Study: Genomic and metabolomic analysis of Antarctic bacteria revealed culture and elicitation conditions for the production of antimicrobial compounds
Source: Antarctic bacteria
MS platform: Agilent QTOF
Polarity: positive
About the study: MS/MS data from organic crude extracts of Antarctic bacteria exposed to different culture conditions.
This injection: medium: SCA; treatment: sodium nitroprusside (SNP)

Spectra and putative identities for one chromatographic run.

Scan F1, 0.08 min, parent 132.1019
132.1010 | 100 <precursor>
108.0537 | 3
107.0503 | 17
93.9045 | 5
77.0393 | 20
74.0585 | 5 <C3H8NO+>
73.0281 | 42 <C3H5O2+>
60.0811 | 33 <C3H10N+>
59.0724 | 71
58.0649 | 73 <C3H8N+>
57.0557 | 4
What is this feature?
C6H14NO2+; most likely C6H13NO2 as [M+H]+. No structure assigned.
Possible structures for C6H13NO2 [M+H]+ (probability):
  Beta-alanine betaine, C[N+](C)(C)CCC(=O)[O-], p=56%
  not listed, p=44%

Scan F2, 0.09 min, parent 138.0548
138.0545 | 79 <precursor>
97.0768 | 15
96.9363 | 6
96.0777 | 47
94.0651 | 100 <C6H8N+>
93.0539 | 8
92.0504 | 69 <C6H6N+>
83.9325 | 5
81.9594 | 6
81.9359 | 28
81.0550 | 12
79.0371 | 14
78.0327 | 14 <C5H4N+>
72.9363 | 13
68.0459 | 7
67.0566 | 11
65.0368 | 8 <C5H5+>
56.0493 | 9 <C3H6N+>
55.9356 | 17
52.9996 | 5
52.9504 | 5
51.9396 | 8
Annotation?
Ion formula C7H8NO2+; adduct and structure open.

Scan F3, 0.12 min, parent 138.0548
97.0419 | 11
95.0657 | 18
94.0647 | 48 <C6H8N+>
93.0562 | 34
92.0513 | 56
83.9342 | 10
81.9363 | 25
80.0476 | 33 <C5H6N+>
79.0407 | 33
78.0333 | 100 <C5H4N+>
77.0379 | 26 <C6H5+>
68.0461 | 5
67.0609 | 18
67.0459 | 21
66.0436 | 49
66.0332 | 59 <C4H4N+>
65.0383 | 83 <C5H5+>
55.9348 | 98
55.0518 | 21
53.0392 | 21 <C4H5+>
52.0316 | 31
51.9394 | 45
Annotation?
Ion formula C7H8NO2+; adduct and structure open. Likely class: Pyridines and derivatives.

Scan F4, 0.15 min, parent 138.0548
109.9470 | 17
93.0575 | 72
92.0489 | 81 <C6H6N+>
82.9393 | 30
81.9366 | 87
79.0404 | 80
78.0331 | 93 <C5H4N+>
77.0267 | 41
72.9349 | 26
68.0483 | 33 <C4H6N+>
67.0529 | 21 <C5H7+>
67.0394 | 48
66.0427 | 55
66.0337 | 100 <C4H4N+>
65.0384 | 99 <C5H5+>
60.9857 | 23
56.9633 | 14
55.9340 | 85
53.9386 | 11
53.0395 | 95 <C4H5+>
52.0280 | 60
51.0219 | 62 <C4H3+>
What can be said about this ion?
Ion formula C7H8NO2+; adduct and structure open.

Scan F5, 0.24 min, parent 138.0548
138.0557 | 100 <precursor>
120.9511 | 9
111.8936 | 6
96.9349 | 5
96.0779 | 32
95.0698 | 4
94.0638 | 93 <C6H8N+>
93.0595 | 19
92.0478 | 69 <C6H6N+>
81.9355 | 31
81.0536 | 15
80.0425 | 10
78.0345 | 53 <C5H4N+>
72.9382 | 16
70.0638 | 9
67.0550 | 22 <C5H7+>
65.0391 | 15 <C5H5+>
56.9642 | 10
56.9331 | 5
55.9342 | 16
55.0199 | 7
53.0370 | 18 <C4H5+>
Identity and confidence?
Ion formula C7H8NO2+; adduct and structure open.

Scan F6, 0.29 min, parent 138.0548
138.0555 | 69 <precursor>
112.0859 | 10
109.9428 | 6
98.8966 | 5
96.9339 | 5
96.0770 | 37
94.0641 | 39 <C6H8N+>
92.0492 | 100 <C6H6N+>
82.9386 | 7
81.9385 | 32
81.0549 | 13
80.9934 | 6
78.0323 | 28 <C5H4N+>
72.9371 | 6
71.0597 | 4
65.0392 | 15 <C5H5+>
64.9757 | 5
57.9339 | 5
56.9667 | 8
56.9407 | 4
55.9337 | 31
53.0403 | 7
Which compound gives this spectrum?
Ion formula C7H8NO2+; adduct and structure open. Likely class: Pyridines and derivatives.

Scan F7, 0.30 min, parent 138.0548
110.0557 | 11
94.0633 | 31 <C6H8N+>
93.0545 | 10
81.9353 | 62
80.0449 | 17
79.0420 | 23
78.0331 | 100 <C5H4N+>
72.9399 | 10
66.0476 | 12
65.0386 | 67 <C5H5+>
60.9861 | 11
56.9639 | 17
56.9335 | 21
55.9343 | 67
55.0181 | 12 <C3H3O+>
53.0390 | 10 <C4H5+>
53.0251 | 9
52.9467 | 8
52.0308 | 37
52.0169 | 5 <C3H2N+>
51.0229 | 22 <C4H3+>
50.0147 | 10
What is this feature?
Ion formula C7H8NO2+; adduct and structure open. Likely class: Pyridines and derivatives.

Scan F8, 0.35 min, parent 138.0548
120.9537 | 7
115.0515 | 31
94.0649 | 39 <C6H8N+>
93.0544 | 12
92.0499 | 61 <C6H6N+>
82.9389 | 23
82.0539 | 19
79.0418 | 100
78.0346 | 32 <C5H4N+>
67.0440 | 23
66.0336 | 13 <C4H4N+>
65.0381 | 61 <C5H5+>
54.0331 | 51 <C3H4N+>
53.0401 | 42
52.0316 | 17
51.0217 | 39 <C4H3+>
What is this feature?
Ion formula C7H8NO2+; adduct and structure open.

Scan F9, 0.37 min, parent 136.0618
136.0613 | 100 <precursor>
119.0349 | 94 <C5H3N4+>
95.0731 | 4
94.0646 | 9
94.0403 | 8 <C4H4N3+>
92.0208 | 6
81.9399 | 6
78.0354 | 4
68.0323 | 6
67.0289 | 5 <C3H3N2+>
55.0278 | 7 <C2H3N2+>
What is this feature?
Ion formula C5H6N5+; adduct and structure open.

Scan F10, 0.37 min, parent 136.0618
120.0421 | 6
119.0358 | 16 <C5H3N4+>
94.0380 | 10
93.0559 | 8
92.0242 | 76 <C4H2N3+>
82.0396 | 6 <C3H4N3+>
78.0374 | 5
67.0292 | 27 <C3H3N2+>
66.0124 | 8
65.0353 | 5
65.0124 | 100 <C3HN2+>
55.9333 | 11
55.0294 | 15 <C2H3N2+>
53.0106 | 9
51.0229 | 7
Which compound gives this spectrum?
[M+H]+ of C5H5N5. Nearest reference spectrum Adenine, Nc1nc[nH]c2ncnc1-2; the fit is partial, so an isomer is as likely.

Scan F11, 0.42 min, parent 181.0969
164.0688 | 14 <C9H10NO2+>
151.0548 | 6
149.0419 | 4
136.1079 | 8
125.0712 | 13 <C6H9N2O+>
98.0601 | 13 <C5H8NO+>
83.0512 | 18
82.0345 | 16
71.0666 | 10
70.0660 | 100 <C4H8N+>
68.0508 | 16 <C4H6N+>
65.0373 | 33 <C5H5+>
56.9434 | 6
56.0502 | 34 <C3H6N+>
Best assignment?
Tentative composition C9H13N2O2+.

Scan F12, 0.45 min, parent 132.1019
132.1021 | 85 <precursor>
119.0371 | 16
107.0717 | 5
104.1054 | 5 <C5H14NO+>
91.0554 | 5
77.0398 | 5
73.0284 | 23 <C3H5O2+>
67.0404 | 5
60.0808 | 10 <C3H10N+>
59.0733 | 42
58.0653 | 100 <C3H8N+>
Which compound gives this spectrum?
Ion formula C6H14NO2+; adduct and structure open.
Possible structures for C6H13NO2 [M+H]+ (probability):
  Beta-alanine betaine, C[N+](C)(C)CCC(=O)[O-], p=43%
  not listed, p=57%

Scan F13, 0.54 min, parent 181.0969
181.0966 | 81 <precursor>
162.8960 | 5
156.0522 | 5
154.1068 | 7
153.1025 | 23 <C8H13N2O+>
140.0704 | 34 <C7H10NO2+>
138.1213 | 6
138.0536 | 10 <C7H8NO2+>
137.9658 | 14
132.9791 | 8
126.0735 | 39
125.0710 | 100 <C6H9N2O+>
124.0935 | 7
108.0551 | 12
98.0596 | 38 <C5H8NO+>
84.0444 | 27 <C4H6NO+>
71.0729 | 9
70.0652 | 66 <C4H8N+>
56.0497 | 8 <C3H6N+>
Identity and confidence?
Ion formula C9H13N2O2+; adduct and structure open.

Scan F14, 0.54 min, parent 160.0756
143.0763 | 13
130.0661 | 93 <C9H8N+>
117.0584 | 31
116.0496 | 38 <C8H6N+>
115.0544 | 13 <C9H7+>
115.0413 | 11
106.0667 | 13
103.0563 | 19
103.0475 | 18
90.0432 | 22
89.0388 | 100 <C7H5+>
81.0328 | 17 <C5H5O+>
78.0448 | 21
77.0393 | 67 <C6H5+>
68.0495 | 13 <C4H6N+>
65.0396 | 44 <C5H5+>
63.0219 | 43 <C5H3+>
60.0809 | 20
58.0625 | 26
56.9435 | 17
55.0556 | 10 <C4H7+>
51.0226 | 17 <C4H3+>
Which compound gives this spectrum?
Ion formula C10H10NO+; adduct and structure open.

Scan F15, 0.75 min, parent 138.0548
138.0539 | 100 <precursor>
97.0849 | 6
96.9373 | 4
96.9276 | 7
96.0799 | 50
95.0700 | 5
94.0676 | 56
93.0566 | 11
92.0495 | 90 <C6H6N+>
82.0626 | 4
81.9381 | 21
81.0551 | 18
80.0482 | 9 <C5H6N+>
79.0438 | 6
78.0343 | 33 <C5H4N+>
71.0511 | 4
67.0524 | 8 <C5H7+>
65.0382 | 8 <C5H5+>
55.9340 | 7
53.0371 | 7 <C4H5+>
53.0018 | 24 <C3HO+>
52.9484 | 10
What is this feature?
Ion formula C7H8NO2+; adduct and structure open. Likely class: Pyridines and derivatives.

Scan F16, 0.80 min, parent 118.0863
118.0867 | 100 <precursor>
104.9680 | 6
102.0510 | 1
95.0353 | 1
94.0371 | 1
92.9016 | 1
92.0472 | 4
91.0518 | 3
90.9028 | 3
64.9872 | 1
64.9772 | 1
62.9280 | 1
59.0727 | 17
58.0645 | 2 <C3H8N+>
Annotation?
Ion formula C5H12NO2+; adduct and structure open.

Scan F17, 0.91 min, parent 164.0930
122.0589 | 13
121.0508 | 58 <C5H5N4+>
120.0422 | 100
119.0583 | 7
119.0342 | 76 <C5H3N4+>
110.0655 | 7
108.0441 | 18
105.0301 | 19
93.0324 | 61
92.0228 | 13 <C4H2N3+>
81.0422 | 18
80.0395 | 8
79.0284 | 21 <C4H3N2+>
77.0398 | 8
71.0599 | 25 <C3H7N2+>
69.0462 | 13 <C3H5N2+>
68.0472 | 7
67.0320 | 20
66.0217 | 13
65.0154 | 9
53.0257 | 8
52.0186 | 12 <C3H2N+>
Best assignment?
Level 3: C7H9N5 | [M+H]+ | 6-dimethylaminopurine or isomer | CN(C)c1ncnc2[nH]cnc12

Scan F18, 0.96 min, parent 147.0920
131.0607 | 100 <C8H7N2+>
106.0679 | 11
104.0459 | 25
92.0517 | 16
91.0512 | 26
89.0419 | 22
77.0387 | 90 <C6H5+>
65.0371 | 33
64.9252 | 13
64.0173 | 10
58.0666 | 61
Best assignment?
Level 3: C9H10N2 | [M+H]+ | Dimethylbenzimidazole or isomer | Cc1cc2nc[nH]c2cc1C

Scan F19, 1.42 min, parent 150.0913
123.0544 | 27
117.0588 | 57
108.0560 | 31
106.0641 | 30 <C7H8N+>
105.0663 | 45
95.0449 | 52
82.0239 | 47
81.0418 | 58
80.0481 | 81 <C5H6N+>
77.0368 | 66 <C6H5+>
70.9563 | 32
70.0656 | 46 <C4H8N+>
68.0454 | 29
67.0525 | 30 <C5H7+>
67.0365 | 28
66.0443 | 67
55.0532 | 48 <C4H7+>
55.0376 | 28
55.0166 | 66 <C3H3O+>
54.0323 | 57 <C3H4N+>
53.0386 | 98 <C4H5+>
51.0218 | 100 <C4H3+>
Annotation?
Ion formula C9H12NO+; adduct and structure open.

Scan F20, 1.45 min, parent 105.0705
105.0691 | 100 <precursor>
103.0514 | 8
93.0542 | 4
91.0527 | 20 <C7H7+>
81.0669 | 10
80.9393 | 4
80.0513 | 8
79.0544 | 39 <C6H7+>
78.0441 | 8
77.0382 | 76 <C6H5+>
77.0025 | 5
65.0376 | 15 <C5H5+>
53.0389 | 10 <C4H5+>
51.9833 | 3
51.0212 | 12 <C4H3+>
Annotation?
Ion formula C8H9+; adduct and structure open.

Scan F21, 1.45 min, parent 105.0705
105.0694 | 29 <precursor>
103.0554 | 6
91.0536 | 26 <C7H7+>
80.0490 | 4
79.0537 | 25 <C6H7+>
78.0424 | 9
77.0381 | 100 <C6H5+>
65.0410 | 8
55.0534 | 5 <C4H7+>
51.0225 | 17 <C4H3+>
What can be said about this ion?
Ion formula C8H9+; adduct and structure open.

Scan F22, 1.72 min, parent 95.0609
81.0504 | 5
67.0516 | 6
66.0326 | 5 <C4H4N+>
56.0465 | 6
54.0320 | 5 <C3H4N+>
52.0307 | 83
52.0177 | 11
51.0220 | 100 <C4H3+>
50.0145 | 62
Annotation?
Tentative composition C5H7N2+.

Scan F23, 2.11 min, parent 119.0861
115.0602 | 4
104.0592 | 16
103.0546 | 12 <C8H7+>
92.0609 | 8
91.0556 | 40
89.0363 | 10
78.0450 | 70
77.0384 | 100 <C6H5+>
76.0280 | 4
74.9186 | 7
67.0292 | 5
66.0426 | 8
65.0381 | 79 <C5H5+>
63.0233 | 13 <C5H3+>
53.0378 | 6 <C4H5+>
51.0222 | 86 <C4H3+>
50.0153 | 20
Annotation?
Ion formula C9H11+; adduct and structure open.

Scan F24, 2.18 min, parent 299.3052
268.2539 | 4
228.2187 | 7
95.0825 | 6
85.0973 | 8
83.0814 | 9
81.0657 | 4
73.0860 | 5
72.0797 | 14 <C4H10N+>
71.0838 | 36 <C5H11+>
69.0665 | 13
67.0555 | 8 <C5H7+>
58.0633 | 25 <C3H8N+>
57.0681 | 100 <C4H9+>
56.0605 | 8
What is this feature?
Ion formula C18H39N2O+; adduct and structure open.

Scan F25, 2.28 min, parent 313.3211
313.3186 | 39 <precursor>
269.2618 | 10
268.2658 | 7
227.1437 | 5
201.2020 | 4
184.1711 | 5
173.1711 | 11
172.1680 | 100 <C10H22NO+>
143.1623 | 13
142.1585 | 76 <C9H20N+>
113.0928 | 6
60.0438 | 24 <C2H6NO+>
What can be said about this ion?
C19H41N2O+; most likely C19H40N2O as [M+H]+. No structure assigned.
Possible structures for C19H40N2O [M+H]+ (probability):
  CCCCCCCCNCCC(=O)NCCCCCCCC (in silico), p=16%
  not listed, p=84%
